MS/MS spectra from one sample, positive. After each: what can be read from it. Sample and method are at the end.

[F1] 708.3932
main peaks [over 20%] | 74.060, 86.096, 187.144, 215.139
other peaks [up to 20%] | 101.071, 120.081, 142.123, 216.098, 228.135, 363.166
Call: Ion C33H54N7O10+, likely [M+H]+ of C33H53N7O10; structure open. tR 4.3 min.
Annotated peaks: 74.060 = C3H8NO+ | 86.096 = C5H12N+ | 101.071 = C4H9N2O+ | 120.081 = C8H10N+ | 142.123 = C8H16NO+ | 187.144 = C9H19N2O2+ | 215.139 = C10H19N2O3+ | 216.098 = C8H14N3O4+ | 228.135 = C10H18N3O3+ | 363.166 = C17H23N4O5+

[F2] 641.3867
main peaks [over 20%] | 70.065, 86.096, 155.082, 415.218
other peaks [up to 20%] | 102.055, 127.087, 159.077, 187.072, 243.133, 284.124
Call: Ion C30H53N6O9+, likely [M+H]+ of C30H52N6O9; structure open. tR 4.3 min.
Annotated peaks: 70.065 = C4H8N+ | 86.096 = C5H12N+ | 102.055 = C4H8NO2+ | 127.087 = C6H11N2O+ | 155.082 = C7H11N2O2+ | 159.077 = C6H11N2O3+ | 187.072 = C7H11N2O4+ | 243.133 = C11H19N2O4+ | 284.124 = C12H18N3O5+ | 415.218 = C18H31N4O7+

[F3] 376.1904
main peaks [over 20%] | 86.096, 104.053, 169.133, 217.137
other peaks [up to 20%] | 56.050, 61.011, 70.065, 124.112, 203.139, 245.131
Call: Ion C16H30N3O5S+, likely [M+H]+ of C16H29N3O5S; structure open. tR 4.3 min.
Candidates for C16H29N3O5S [M+H]+, with the chance of each: 0.17 CCC(C)C(NC(=O)C(CCSC)NC(C)=O)C(=O)NC(C)C(=O)O (in silico) | 0.83 none of these
Annotated peaks: 56.050 = C3H6N+ | 61.011 = C2H5S+ | 70.065 = C4H8N+ | 86.096 = C5H12N+ | 104.053 = C4H10NS+ | 124.112 = C8H14N+ | 169.133 = C9H17N2O+ | 203.139 = C9H19N2O3+ (loss of C7H11NO2S) | 217.137 = C10H21N2OS+ (loss of C6H9NO4) | 245.131 = C11H21N2O2S+ (loss of C5H9NO3)

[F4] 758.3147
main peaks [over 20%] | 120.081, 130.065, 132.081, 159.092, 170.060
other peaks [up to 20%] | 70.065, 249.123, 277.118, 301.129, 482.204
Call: Ion C38H44N7O10+, likely [M+H]+ of C38H43N7O10; structure open. Likely class: Carboxylic acids and derivatives. tR 4.3 min.
Candidates for C38H43N7O10 [M+H]+, with the chance of each: 0.21 NC(=O)CC(NC(=O)C(Cc1c[nH]c2ccccc12)NC(=O)C(CCC(=O)O)NC(=O)C(N)Cc1ccccc1)C(=O)NC(Cc1ccc(O)cc1)C(=O)O (in silico) | 0.79 none of these
Annotated peaks: 70.065 = C4H8N+ | 120.081 = C8H10N+ | 130.065 = C9H8N+ | 132.081 = C9H10N+ | 159.092 = C10H11N2+ | 170.060 = C11H8NO+ | 249.123 = C13H17N2O3+ | 277.118 = C14H17N2O4+ | 301.129 = C15H17N4O3+

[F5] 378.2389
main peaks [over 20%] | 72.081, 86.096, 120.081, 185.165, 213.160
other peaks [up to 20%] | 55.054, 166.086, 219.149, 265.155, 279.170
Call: Composition C20H32N3O4+; not identified further. Likely class: Polypeptides. tR 4.3 min.
Annotated peaks: 55.054 = C4H7+ | 72.081 = C4H10N+ | 86.096 = C5H12N+ | 120.081 = C8H10N+ | 166.086 = C9H12NO2+ | 185.165 = C10H21N2O+ (loss of C10H11NO3) | 213.160 = C11H21N2O2+ (loss of C9H11NO2) | 219.149 = C13H19N2O+ (loss of C7H13NO3) | 265.155 = C14H21N2O3+ (loss of C6H11NO)

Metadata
Organism: Homo sapiens
MS platform: Q Exactive
This injection: clinical group: cystic fibrosis; treatment: after Trikafta
Study: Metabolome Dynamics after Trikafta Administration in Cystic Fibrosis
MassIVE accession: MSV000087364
